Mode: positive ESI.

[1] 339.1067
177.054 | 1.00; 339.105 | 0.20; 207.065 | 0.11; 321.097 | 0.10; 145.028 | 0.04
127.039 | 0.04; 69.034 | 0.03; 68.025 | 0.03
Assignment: The ion is C16H19O8+. Elutes at 5.9 min.
Peaks: 127.039 C6H7O3+; 145.028 C9H5O2+; 177.054 C10H9O3+; 207.065 C11H11O4+; 321.097 C16H17O7+ (H2O lost); 339.105 C16H19O8+ precursor

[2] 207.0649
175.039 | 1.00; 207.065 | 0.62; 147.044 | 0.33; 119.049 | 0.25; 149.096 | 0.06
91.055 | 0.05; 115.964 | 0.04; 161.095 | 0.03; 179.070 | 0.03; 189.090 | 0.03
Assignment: The ion is C11H11O4+. Likely class: Cinnamic acids and derivatives. May be an in-source fragment. Elutes at 6.0 min.
Peaks: 91.055 C7H7+; 119.049 C8H7O+ (C3H4O3 lost); 147.044 C9H7O2+ (C2H4O2 lost); 175.039 C10H7O3+ (CH4O lost); 207.065 C11H11O4+ precursor

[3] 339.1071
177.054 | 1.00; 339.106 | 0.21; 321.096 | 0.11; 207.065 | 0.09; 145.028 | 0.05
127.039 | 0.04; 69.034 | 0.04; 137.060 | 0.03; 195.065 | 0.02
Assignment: The ion is C16H19O8+. Likely class: Cinnamic acids and derivatives. Elutes at 6.0 min.
Peaks: 145.028 C9H5O2+; 177.054 C10H9O3+; 207.065 C11H11O4+; 321.096 C16H17O7+ (H2O lost); 339.106 C16H19O8+ precursor

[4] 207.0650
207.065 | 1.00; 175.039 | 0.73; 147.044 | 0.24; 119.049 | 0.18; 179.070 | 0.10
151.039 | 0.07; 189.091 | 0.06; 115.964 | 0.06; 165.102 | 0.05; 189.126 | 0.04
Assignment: The ion is C11H11O4+. Likely class: Cinnamic acids and derivatives. Elutes at 6.2 min.
Peaks: 119.049 C8H7O+ (C3H4O3 lost); 147.044 C9H7O2+ (C2H4O2 lost); 151.039 C8H7O3+ (C3H4O lost); 175.039 C10H7O3+ (CH4O lost); 179.070 C10H11O3+ (CO lost); 207.065 C11H11O4+ precursor

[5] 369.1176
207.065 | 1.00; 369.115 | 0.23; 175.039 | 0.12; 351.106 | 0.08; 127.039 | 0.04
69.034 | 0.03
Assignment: The ion is C17H21O9+. Likely class: Cinnamic acids and derivatives. Elutes at 6.2 min.
Peaks: 127.039 C6H7O3+; 175.039 C10H7O3+; 207.065 C11H11O4+; 351.106 C17H19O8+ (H2O lost); 369.115 C17H21O9+ precursor

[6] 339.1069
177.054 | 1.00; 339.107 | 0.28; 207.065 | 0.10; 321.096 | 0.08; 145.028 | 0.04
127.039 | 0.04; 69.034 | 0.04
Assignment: The ion is C16H19O8+. Likely class: Cinnamic acids and derivatives. Elutes at 6.2 min.
Peaks: 145.028 C9H5O2+; 177.054 C10H9O3+; 207.065 C11H11O4+; 321.096 C16H17O7+ (H2O lost); 339.107 C16H19O8+ precursor

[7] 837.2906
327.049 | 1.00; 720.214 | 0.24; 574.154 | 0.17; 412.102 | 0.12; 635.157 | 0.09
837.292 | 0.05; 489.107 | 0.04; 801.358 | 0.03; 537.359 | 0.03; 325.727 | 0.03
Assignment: Unassigned. Elutes at 6.3 min.

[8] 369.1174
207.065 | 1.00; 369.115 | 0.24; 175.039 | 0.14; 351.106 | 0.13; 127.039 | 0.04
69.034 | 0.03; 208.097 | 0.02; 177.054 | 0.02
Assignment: The ion is C17H21O9+. Likely class: Cinnamic acids and derivatives. Elutes at 6.4 min.
Peaks: 175.039 C10H7O3+; 207.065 C11H11O4+; 351.106 C17H19O8+ (H2O lost); 369.115 C17H21O9+ precursor

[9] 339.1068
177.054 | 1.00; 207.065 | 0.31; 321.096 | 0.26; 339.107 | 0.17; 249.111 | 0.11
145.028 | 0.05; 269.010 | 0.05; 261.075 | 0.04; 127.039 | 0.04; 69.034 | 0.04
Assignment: The ion is C16H19O8+. Elutes at 6.4 min.
Peaks: 127.039 C6H7O3+; 145.028 C9H5O2+; 177.054 C10H9O3+; 207.065 C11H11O4+; 249.111 C14H17O4+ (C2H2O4 lost); 261.075 C14H13O5+ (C2H6O3 lost); 321.096 C16H17O7+ (H2O lost); 339.107 C16H19O8+ precursor

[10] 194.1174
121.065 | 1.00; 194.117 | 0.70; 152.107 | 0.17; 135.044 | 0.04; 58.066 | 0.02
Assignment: Ion C11H16NO2+, likely [M+H]+ of C11H15NO2; structure open. Elutes at 6.5 min.
Peaks: 121.065 C8H9O+ (C3H7NO lost); 135.044 C8H7O2+ (C3H9N lost); 152.107 C9H14NO+ (C2H2O lost); 194.117 C11H16NO2+ precursor
Chance of each structure for C11H15NO2 [M+H]+: N-[2-(4-hydroxyphenyl)ethyl]propanamide, CCC(=O)NCCc1ccc(O)cc1 (12%); other (88%)

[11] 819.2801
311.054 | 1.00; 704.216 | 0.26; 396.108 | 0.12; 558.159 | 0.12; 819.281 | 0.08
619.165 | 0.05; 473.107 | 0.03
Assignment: No confident match or formula. Elutes at 6.6 min.

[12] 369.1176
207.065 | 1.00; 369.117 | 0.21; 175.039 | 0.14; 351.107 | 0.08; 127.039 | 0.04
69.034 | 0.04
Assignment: The ion is C17H21O9+. Likely class: Cinnamic acids and derivatives. Elutes at 6.6 min.
Peaks: 127.039 C6H7O3+; 175.039 C10H7O3+; 207.065 C11H11O4+; 351.107 C17H19O8+ (H2O lost); 369.117 C17H21O9+ precursor

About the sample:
Source: Solanum cladotrichum
Mass spectrometer: Q Exactive Plus
Preparation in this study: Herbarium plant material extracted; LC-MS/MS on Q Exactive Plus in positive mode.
Method: positive mode, Q Exactive Plus
Material: herbarium plant specimen
Dataset: RFA Herbarium Solanum samples 2018
